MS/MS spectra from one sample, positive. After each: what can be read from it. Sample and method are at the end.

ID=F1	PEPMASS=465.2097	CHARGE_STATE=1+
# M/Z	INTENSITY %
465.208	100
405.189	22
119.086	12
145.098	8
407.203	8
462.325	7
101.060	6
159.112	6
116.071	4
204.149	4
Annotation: The ion is C22H34NaO9+. Confidence 0.92. RT 3.5 min.
Peaks: 101.060: C5H9O2+; 119.086: C9H11+; 405.189: C20H30NaO7+ loss of C2H4O2; 407.203: C20H32NaO7+ loss of C2H2O2; 465.208: C22H34NaO9+ precursor

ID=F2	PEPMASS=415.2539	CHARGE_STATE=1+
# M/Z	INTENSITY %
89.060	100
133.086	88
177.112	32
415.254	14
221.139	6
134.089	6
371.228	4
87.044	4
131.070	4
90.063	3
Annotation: Neutral formula C18H38O10 ([M+H]+); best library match Nonaethylene glycol, SMILES OCCOCCOCCOCCOCCOCCOCCOCCOCCO. (Organic oxygen compounds / Organooxygen compounds). RT 2.5 min.
Peaks: 87.044: C4H7O2+; 89.060: C4H9O2+; 131.070: C6H11O3+; 133.086: C6H13O3+; 177.112: C8H17O4+; 221.139: C10H21O5+ loss of C8H18O5; 371.228: C16H35O9+ loss of C2H4O; 415.254: C18H39O10+ precursor

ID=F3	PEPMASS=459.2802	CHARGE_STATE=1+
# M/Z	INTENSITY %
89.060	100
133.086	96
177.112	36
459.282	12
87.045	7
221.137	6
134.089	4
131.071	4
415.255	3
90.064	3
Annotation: Tentative: decaethylene glycol (C20H42O11, [M+H]+), C(COCCOCCOCCOCCOCCOCCOCCO)OCCOCCO, or a close isomer. Class: Organic oxygen compounds / Organooxygen compounds. RT 2.5 min.
Peaks: 87.045: C4H7O2+; 89.060: C4H9O2+; 131.071: C6H11O3+; 133.086: C6H13O3+; 177.112: C8H17O4+; 415.255: C18H39O10+ loss of C2H4O; 459.282: C20H43O11+ precursor

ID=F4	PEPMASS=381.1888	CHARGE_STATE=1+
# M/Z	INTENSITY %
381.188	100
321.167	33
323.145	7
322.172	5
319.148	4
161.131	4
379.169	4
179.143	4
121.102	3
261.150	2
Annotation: C18H30NaO7+; most likely C18H30O7 as [M+Na]+. No structure assigned. Confidence 0.95. RT 3.4 min.
Structure candidates for C18H30O7 [M+Na]+, most likely first: 2-[6-(2,4-diacetyloxybutyl)-3-methyloxan-2-yl]ethyl acetate, CC(=O)OCCC(CC1CCC(C)C(CCOC(C)=O)O1)OC(C)=O 15%; other 85%
Peaks: 121.102: C9H13+; 179.143: C12H19O+; 261.150: C16H21O3+ loss of C2H9NaO4; 321.167: C16H26NaO5+ loss of C2H4O2; 381.188: C18H30NaO7+ precursor

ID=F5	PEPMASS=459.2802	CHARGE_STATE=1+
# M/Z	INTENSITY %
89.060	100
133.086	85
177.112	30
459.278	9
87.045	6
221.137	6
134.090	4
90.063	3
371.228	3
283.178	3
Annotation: [M+H]+ of C20H42O11: decaethylene glycol, OCCOCCOCCOCCOCCOCCOCCOCCOCCOCCO. Likely class: Organooxygen compounds. Confidence 0.90. RT 2.5 min.
Structure candidates for C20H42O11 [M+H]+, most likely first: decaethylene glycol, OCCOCCOCCOCCOCCOCCOCCOCCOCCOCCO 90%; other 10%
Peaks: 89.060: C4H9O2+; 133.086: C6H13O3+; 177.112: C8H17O4+; 459.278: C20H43O11+ precursor

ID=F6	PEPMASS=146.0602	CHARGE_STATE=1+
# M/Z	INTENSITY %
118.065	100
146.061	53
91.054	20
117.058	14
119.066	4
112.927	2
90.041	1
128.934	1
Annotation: The ion is C9H8NO+. Confidence 1.00. RT 2.7 min.
Peaks: 91.054: C7H7+ loss of C2HNO; 117.058: C8H7N+•; 118.065: C8H8N+ loss of CO; 146.061: C9H8NO+ precursor

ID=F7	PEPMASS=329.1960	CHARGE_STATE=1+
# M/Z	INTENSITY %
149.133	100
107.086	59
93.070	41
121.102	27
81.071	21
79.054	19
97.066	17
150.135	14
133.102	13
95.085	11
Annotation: C17H29O6+; most likely C17H28O6 as [M+H]+. No structure assigned. Confidence 0.90. RT 3.8 min.
Peaks: 79.054: C6H7+; 93.070: C7H9+; 95.085: C7H11+; 97.066: C6H9O+; 107.086: C8H11+; 121.102: C9H13+; 133.102: C10H13+ loss of C7H16O6; 149.133: C11H17+ loss of C6H12O6

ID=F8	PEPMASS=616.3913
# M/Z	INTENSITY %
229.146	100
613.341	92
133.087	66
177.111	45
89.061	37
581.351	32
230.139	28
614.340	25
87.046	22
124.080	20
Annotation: No confident match or formula. RT 3.1 min.

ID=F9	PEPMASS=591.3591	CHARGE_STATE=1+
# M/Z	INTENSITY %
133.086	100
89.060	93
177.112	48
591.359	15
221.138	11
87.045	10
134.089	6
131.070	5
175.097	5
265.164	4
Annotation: Neutral formula C26H54O14 ([M+H]+); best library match HO-PEG13-OH, SMILES OCCOCCOCCOCCOCCOCCOCCOCCOCCOCCOCCOCCOCCO. RT 2.6 min.
Peaks: 87.045: C4H7O2+; 89.060: C4H9O2+; 131.070: C6H11O3+; 133.086: C6H13O3+; 175.097: C8H15O4+; 177.112: C8H17O4+; 221.138: C10H21O5+; 265.164: C12H25O6+; 591.359: C26H55O14+ precursor

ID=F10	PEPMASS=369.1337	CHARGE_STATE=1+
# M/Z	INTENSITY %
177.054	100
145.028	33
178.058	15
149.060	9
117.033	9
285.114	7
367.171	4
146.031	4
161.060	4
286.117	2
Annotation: [M+H]+, C21H20O6, COc1cc(C=CC(=O)CC(=O)C=Cc2ccc(O)c(OC)c2)ccc1O, curcumin [level 2]. Class: Diarylheptanoids. RT 3.2 min.
Peaks: 117.033: C8H5O+; 145.028: C9H5O2+; 149.060: C9H9O2+; 161.060: C10H9O2+; 177.054: C10H9O3+ feruloyl acylium

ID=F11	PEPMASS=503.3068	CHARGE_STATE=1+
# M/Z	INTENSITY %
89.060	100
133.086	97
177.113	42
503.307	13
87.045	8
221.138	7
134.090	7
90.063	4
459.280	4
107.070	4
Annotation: [M+H]+ of undecaethylene glycol (C22H46O12); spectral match. OCCOCCOCCOCCOCCOCCOCCOCCOCCOCCOCCO. (Organic oxygen compounds > Organooxygen compounds). RT 2.5 min.
Peaks: 87.045: C4H7O2+; 89.060: C4H9O2+; 107.070: C4H11O3+; 133.086: C6H13O3+; 177.113: C8H17O4+; 221.138: C10H21O5+; 459.280: C20H43O11+ loss of C2H4O; 503.307: C22H47O12+ precursor

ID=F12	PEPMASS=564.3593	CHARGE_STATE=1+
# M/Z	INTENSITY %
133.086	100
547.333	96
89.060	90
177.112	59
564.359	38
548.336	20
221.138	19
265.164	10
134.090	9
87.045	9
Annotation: [M+NH4]+ of C24H50O13. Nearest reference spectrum dodecaethylene glycol, OCCOCCOCCOCCOCCOCCOCCOCCOCCOCCOCCOCCO; the fit is partial, so an isomer is as likely. Belongs to Organic oxygen compounds > Organooxygen compounds. RT 2.6 min.
Peaks: 87.045: C4H7O2+; 89.060: C4H9O2+; 133.086: C6H13O3+; 177.112: C8H17O4+; 221.138: C10H21O5+; 547.333: C24H51O13+ loss of NH3; 564.359: C24H54NO13+ precursor

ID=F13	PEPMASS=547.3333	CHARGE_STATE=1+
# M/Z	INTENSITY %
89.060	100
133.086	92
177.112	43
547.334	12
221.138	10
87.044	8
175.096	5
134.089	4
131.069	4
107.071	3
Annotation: The ion is C24H51O13+. Likely class: Organooxygen compounds. Confidence 0.99. RT 2.6 min.
Peaks: 87.044: C4H7O2+; 89.060: C4H9O2+; 133.086: C6H13O3+; 175.096: C8H15O4+; 177.112: C8H17O4+; 547.334: C24H51O13+ precursor

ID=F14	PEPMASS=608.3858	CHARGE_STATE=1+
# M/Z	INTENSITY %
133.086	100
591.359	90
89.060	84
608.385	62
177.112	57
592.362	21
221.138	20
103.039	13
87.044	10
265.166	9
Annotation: [M+NH4]+ of C26H54O14. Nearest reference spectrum HO-PEG13-OH, OCCOCCOCCOCCOCCOCCOCCOCCOCCOCCOCCOCCOCCO; the fit is partial, so an isomer is as likely. RT 2.6 min.
Peaks: 87.044: C4H7O2+; 89.060: C4H9O2+; 133.086: C6H13O3+; 177.112: C8H17O4+; 221.138: C10H21O5+; 265.166: C12H25O6+; 608.385: C26H58NO14+ precursor

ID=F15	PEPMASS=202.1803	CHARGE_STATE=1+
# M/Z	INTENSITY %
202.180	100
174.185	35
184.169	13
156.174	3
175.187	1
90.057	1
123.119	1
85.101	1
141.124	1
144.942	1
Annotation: C11H24NO2+; most likely C11H23NO2 as [M+H]+. No structure assigned. Confidence 0.97. RT 3.3 min.
Structure candidates for C11H23NO2 [M+H]+, most likely first: CCCCCCCCN(C=O)CCO (in silico) 18%; other 82%
Peaks: 156.174: C10H22N+ loss of CH2O2; 174.185: C10H24NO+ loss of CO; 184.169: C11H22NO+ loss of H2O; 202.180: C11H24NO2+ precursor

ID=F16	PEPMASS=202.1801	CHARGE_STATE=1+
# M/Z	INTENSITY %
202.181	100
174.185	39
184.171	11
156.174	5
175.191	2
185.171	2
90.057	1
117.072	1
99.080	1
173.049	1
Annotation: C11H24NO2+; most likely C11H23NO2 as [M+H]+. No structure assigned. Confidence 0.97. RT 3.3 min.
Structure candidates for C11H23NO2 [M+H]+, most likely first: CCCCCCCCN(C=O)CCO (in silico) 18%; other 82%
Peaks: 156.174: C10H22N+ loss of CH2O2; 174.185: C10H24NO+ loss of CO; 184.171: C11H22NO+ loss of H2O; 202.181: C11H24NO2+ precursor

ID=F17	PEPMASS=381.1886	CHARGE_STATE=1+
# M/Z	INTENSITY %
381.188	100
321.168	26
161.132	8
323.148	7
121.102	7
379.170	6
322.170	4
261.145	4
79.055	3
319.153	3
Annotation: C18H30NaO7+; most likely C18H30O7 as [M+Na]+. No structure assigned. Confidence 0.96. RT 3.4 min.
Structure candidates for C18H30O7 [M+Na]+, most likely first: 2-[6-(2,4-diacetyloxybutyl)-3-methyloxan-2-yl]ethyl acetate, CC(=O)OCCC(CC1CCC(C)C(CCOC(C)=O)O1)OC(C)=O 16%; other 84%
Peaks: 79.055: C6H7+; 121.102: C9H13+; 161.132: C12H17+; 319.153: C16H24NaO5+ loss of C2H6O2; 321.168: C16H26NaO5+ loss of C2H4O2; 323.148: C15H24NaO6+ loss of C3H6O; 381.188: C18H30NaO7+ precursor

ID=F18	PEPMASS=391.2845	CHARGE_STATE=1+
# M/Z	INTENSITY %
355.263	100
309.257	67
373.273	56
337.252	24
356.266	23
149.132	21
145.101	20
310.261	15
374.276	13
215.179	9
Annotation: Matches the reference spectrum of 12-Ketolithocholic acid. Formula C24H38O4, ion [M+H]+, structure CC(CCC(=O)O)C1CCC2C3CCC4CC(O)CCC4(C)C3CC(=O)C12C. Belongs to Steroids and steroid derivatives. RT 3.8 min.
Peaks: 145.101: C11H13+; 149.132: C11H17+; 215.179: C16H23+ loss of C8H16O4; 309.257: C23H33+ loss of CH6O4; 337.252: C24H33O+ loss of 3 H2O; 355.263: C24H35O2+ loss of 2 H2O; 373.273: C24H37O3+ loss of H2O

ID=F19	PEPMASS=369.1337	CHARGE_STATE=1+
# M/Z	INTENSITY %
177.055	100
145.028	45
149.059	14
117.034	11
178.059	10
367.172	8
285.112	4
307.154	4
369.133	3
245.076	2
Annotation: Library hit: curcumin; C21H20O6; [M+H]+; C(=Cc1ccc(O)c(OC)c1)C(=O)CC(=O)C=Cc1ccc(O)c(OC)c1. (Diarylheptanoids). RT 3.2 min.
Peaks: 117.034: C8H5O+; 145.028: C9H5O2+; 149.059: C9H9O2+; 177.055: C10H9O3+ feruloyl acylium; 369.133: C21H21O6+ precursor

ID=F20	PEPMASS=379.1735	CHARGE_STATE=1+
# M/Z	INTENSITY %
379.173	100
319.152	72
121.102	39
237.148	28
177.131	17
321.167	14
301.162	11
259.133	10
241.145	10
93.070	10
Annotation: C18H28NaO7+; most likely C18H28O7 as [M+Na]+. No structure assigned. Likely class: Carboxylic acids and derivatives. Confidence 0.96. RT 3.4 min.
Peaks: 93.070: C7H9+; 237.148: C14H21O3+ loss of C4H7NaO4; 259.133: C16H19O3+ loss of C2H9NaO4; 319.152: C16H24NaO5+ loss of C2H4O2; 321.167: C16H26NaO5+ loss of C2H2O2; 379.173: C18H28NaO7+ precursor

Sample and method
Organism or sample type: Homo sapiens
MS platform: maXis
Preparation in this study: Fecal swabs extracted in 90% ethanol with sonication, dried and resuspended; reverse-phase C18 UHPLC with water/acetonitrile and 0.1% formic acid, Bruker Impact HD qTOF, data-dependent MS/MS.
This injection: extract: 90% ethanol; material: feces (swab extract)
Study: AMG 500 09202016
Keywords: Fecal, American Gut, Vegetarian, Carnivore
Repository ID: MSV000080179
